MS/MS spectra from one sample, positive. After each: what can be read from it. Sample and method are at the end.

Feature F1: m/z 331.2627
105.070|251 <C8H9+>
107.086|254 <C8H11+>
109.101|299 <C8H13+>
119.085|421 <C9H11+>
121.101|513
131.086|251 <C10H11+>
133.101|483 <C10H13+ loss of C12H22O2>
135.117|385 <C10H15+ loss of C12H20O2>
145.101|241 <C11H13+ loss of C11H22O2>
147.117|390 <C11H15+ loss of C11H20O2>
149.132|237 <C11H17+ loss of C11H18O2>
159.116|227 <C12H15+ loss of C10H20O2>
161.132|581 <C12H17+ loss of C10H18O2>
173.132|244 <C13H17+ loss of C9H18O2>
175.148|393 <C13H19+ loss of C9H16O2>
183.117|232
189.163|209 <C14H21+ loss of C8H14O2>
201.164|279 <C15H21+ loss of C7H14O2>
243.210|292 <C18H27+ loss of C4H8O2>
267.210|461 <C20H27+ loss of C2H8O2>
285.221|540 <C20H29O+ loss of C2H6O>
331.262|999 <C22H35O2+ (precursor)>
Result: C22H34O2, seen as [M+H]+: FA 20:5 ethyl ester. Retention 436 s.

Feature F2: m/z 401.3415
107.086|42 <C8H11+>
109.101|68 <C8H13+>
111.117|34 <C8H15+>
119.086|29 <C9H11+>
121.101|32
123.117|37 <C9H15+>
133.101|41 <C10H13+>
135.117|46 <C10H15+>
145.101|37 <C11H13+>
147.117|40 <C11H15+>
149.133|33 <C11H17+>
157.101|44 <C12H13+>
159.117|63 <C12H15+>
163.112|31 <C11H15O+>
175.112|108 <C12H15O+>
211.147|32 <C16H19+ loss of C11H26O2>
229.159|30 <C16H21O+ loss of C11H24O>
253.194|34
291.268|341 <C20H35O+ loss of C7H10O>
365.319|141 <C27H41+ loss of 2 H2O>
383.330|272 <C27H43O+ loss of H2O>
401.341|999 <C27H45O2+ (precursor)>
Result: C27H45O2+ fits the precursor and fragments; [M+H]+ of C27H44O2. Structure not assigned. Retention 440 s.

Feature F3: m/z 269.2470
107.086|525 <C8H11+ loss of C9H22O2>
109.101|391 <C8H13+ loss of C9H20O2>
111.081|252 <C7H11O+ loss of C10H22O>
111.117|312 <C8H15+ loss of C9H18O2>
121.101|820
123.117|398 <C9H15+ loss of C8H18O2>
125.096|222 <C8H13O+ loss of C9H20O>
125.132|102 <C9H17+ loss of C8H16O2>
129.091|34
135.117|928 <C10H15+ loss of C7H18O2>
137.133|204 <C10H17+ loss of C7H16O2>
139.112|225 <C9H15O+ loss of C8H18O>
149.132|746
151.147|25
153.127|150 <C10H17O+ loss of C7H16O>
163.148|473
167.143|95 <C11H19O+ loss of C6H14O>
177.164|140
181.159|87 <C12H21O+ loss of C5H12O>
219.210|999 <C16H27+ loss of CH6O2>
219.232|33
237.221|380 <C16H29O+ loss of CH4O>
Result: Level 3: C17H32O2 | [M+H]+ | FA 16:1 methyl ester or isomer. The chain is known only by its carbons and double bonds. Retention 441 s.

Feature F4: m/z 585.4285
105.070|78 <C8H9+>
107.086|122 <C8H11+>
109.101|999 <C8H13+>
119.086|190 <C9H11+>
121.101|137
125.096|60
131.086|69 <C10H11+>
133.101|172 <C10H13+>
135.117|81 <C10H15+>
145.101|167 <C11H13+>
147.117|69 <C11H15+>
157.101|124 <C12H13+>
159.117|138 <C12H15+>
169.101|67 <C13H13+>
171.116|79 <C13H15+>
173.132|91 <C13H17+>
175.148|108 <C13H19+>
183.116|65 <C14H15+>
185.132|62 <C14H17+>
197.133|81 <C15H17+>
209.132|79 <C16H17+>
221.154|137 <C14H21O2+>
Result: Level 3: C40H56O3 | [M+H]+ | Antheraxanthin or isomer | CC(C=CC=C(C)C=CC1=C(C)CC(O)CC1(C)C)=CC=CC=C(C)C=CC=C(C)C=CC12OC1(C)CC(O)CC2(C)C. Retention 443 s.

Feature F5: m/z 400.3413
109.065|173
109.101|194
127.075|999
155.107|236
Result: Unassigned. Retention 450 s.

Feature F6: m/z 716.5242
107.086|127 <C8H11+>
109.101|291 <C8H13+>
121.102|104
123.117|149 <C9H15+>
125.096|428 <C8H13O+>
137.132|73 <C10H17+>
153.091|75 <C9H13O2+>
171.101|225 <C9H15O3+>
189.112|609 <C9H17O4+>
227.127|999 <C12H19O4+>
239.237|111 <C16H31O+>
245.138|113 <C12H21O5+>
262.253|80 <C18H32N+>
263.232|94
282.280|92
306.277|91
397.221|350
415.232|177
511.398|307
536.503|243 <C34H66NO3+ loss of C5H9O5P>
575.503|724 <C37H67O4+ loss of C2H8NO4P>
681.493|85
Result: [M+H]+ of PE 34:2, C39H74NO8P (rule-based lipid annotation). Retention 474 s.

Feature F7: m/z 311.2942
107.086|490 <C8H11+>
109.101|600 <C8H13+>
111.081|270 <C7H11O+>
111.117|461 <C8H15+>
121.101|830
123.117|232 <C9H15+ loss of C11H24O2>
125.096|186 <C8H13O+ loss of C12H26O>
125.132|113 <C9H17+ loss of C11H22O2>
135.117|999 <C10H15+ loss of C10H24O2>
137.132|91 <C10H17+ loss of C10H22O2>
139.111|167 <C9H15O+ loss of C11H24O>
149.132|639 <C11H17+ loss of C9H22O2>
151.148|84 <C11H19+ loss of C9H20O2>
153.127|94 <C10H17O+ loss of C10H22O>
163.148|431 <C12H19+ loss of C8H20O2>
165.164|107 <C12H21+ loss of C8H18O2>
177.164|281
191.179|176
209.118|155
237.112|170
247.242|745 <C18H31+ loss of C2H8O2>
265.252|448 <C18H33O+ loss of C2H6O>
Result: [M+H]+ of C20H38O2. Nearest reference: FA 18:1 ethyl ester; the fit is partial. The chain is known only by its carbons and double bonds. Retention 481 s.

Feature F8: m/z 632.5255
105.070|346 <C8H9+>
107.086|545 <C8H11+>
109.101|759 <C8H13+>
119.086|364 <C9H11+>
121.101|706
123.117|359 <C9H15+>
131.085|240 <C10H11+>
133.101|459 <C10H13+>
135.117|575 <C10H15+>
137.132|189 <C10H17+>
145.101|215 <C11H13+>
147.117|404 <C11H15+>
149.132|385 <C11H17+>
159.117|255 <C12H15+>
161.132|359 <C12H17+>
163.148|278 <C12H19+>
173.132|264 <C13H17+>
175.148|227 <C13H19+>
261.221|457 <C18H29O+>
335.257|796 <C21H35O3+>
337.273|999 <C21H37O3+>
597.487|682 <C39H65O4+ loss of H2O + NH3>
Result: [M+NH4]+ of DG 18:2_18:3, C39H66O5 (rule-based lipid annotation). Double-bond positions are not determined. Retention 516 s.

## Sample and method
The study covers: Homo sapiens, Felis catus
Acquired on: qExactive
Method: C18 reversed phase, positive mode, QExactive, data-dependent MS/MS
Extract: 70% methanol swab extract
Data set: Fermentation Festival Samples GNPS
Tags: Fermentation
